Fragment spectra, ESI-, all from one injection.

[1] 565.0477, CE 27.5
78.958:100 96.968:32 111.019:7 158.924:14 211.001:4 241.011:8 323.028:68[C9H12N2O9P-] 324.031:4 384.985:5[C9H11N2O11P2-] 565.044:15[C15H23N2O17P2- (precursor)]
Annotation: Uridine diphosphate glucose, C15H24N2O17P2, [M-H]-, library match (level 2). SMILES O=c1ccn(C2OC(COP(=O)(O)OP(=O)(O)OC3OC(CO)C(O)C(O)C3O)C(O)C2O)c(=O)[nH]1 Stereochemistry is not determined. (Nucleosides, nucleotides, and analogues / Pyrimidine nucleotides).

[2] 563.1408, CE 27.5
59.012:22 71.013:29 85.028:35 109.028:35 113.023:27 175.003:38 359.113:47[C19H19O7-] 369.098:24[C20H17O7-] 387.109:100[C20H19O8-] 563.140:28[C26H27O14- (precursor)]
Annotation: Ion formula C26H27O14-; adduct and structure open. Estimated probability 0.96.

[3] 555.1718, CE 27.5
59.012:6 107.013:4 125.023:30 168.006:17[C7H4O5-•] 169.013:35[C7H5O5-] 211.024:60[C9H7O6-] 271.046:100[C11H11O8-] 272.049:6 331.067:19[C13H15O10-] 555.169:17[C25H31O14- (precursor)]
Annotation: C25H31O14-; most likely C25H32O14 as [M-H]-. No structure assigned. Estimated probability 0.99.

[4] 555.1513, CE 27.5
59.013:33 107.013:10 123.008:14 125.023:56 151.003:9 169.014:60[C7H5O5-] 225.055:20[C14H9O3-] 241.087:43[C15H13O3-] 313.057:18[C13H13O9-] 555.151:100[C28H27O12- (precursor)]
Annotation: Ion formula C28H27O12-; adduct and structure open. Class: Stilbenes. Estimated probability 1.00.

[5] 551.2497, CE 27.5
59.012:8 61.987:5 81.033:6 111.044:5 125.023:6 151.075:34 195.066:100[C10H11O4-] 219.066:24[C12H11O4-] 237.077:10[C12H13O5-] 551.249:6[C28H39O11- (precursor)]
Annotation: Ion formula C28H39O11-; adduct and structure open. Estimated probability 0.94.

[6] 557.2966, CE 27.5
59.013:33 71.012:1 335.223:100[C20H31O4-] 336.226:12 497.276:2 557.299:2[C28H45O11- (precursor)]
Annotation: C28H45O11-; most likely C26H42O9 as [M+CH3COO]-. No structure assigned. Class: Prenol lipids. Estimated probability 0.92.

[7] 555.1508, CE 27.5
107.013:10 123.008:16 125.023:57 151.003:9 169.013:64[C7H5O5-] 225.055:8[C14H9O3-] 226.063:8[C14H10O3-•] 241.087:30[C15H13O3-] 313.057:18[C13H13O9-] 555.151:100[C28H27O12- (precursor)]
Annotation: Ion formula C28H27O12-; adduct and structure open. Class: Stilbenes. Estimated probability 1.00.

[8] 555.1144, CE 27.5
59.013:9 63.023:10 83.013:7 107.013:15 125.023:12 151.003:36 169.013:13[C7H5O5-] 178.998:100 271.098:8[C16H15O4-] 433.093:8[C24H17O8-]
Annotation: Ion formula C27H23O13-; adduct and structure open. Estimated probability 0.99.

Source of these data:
Species named by the depositors: Indigofera bungeana
Instrument: Q Exactive
Dataset: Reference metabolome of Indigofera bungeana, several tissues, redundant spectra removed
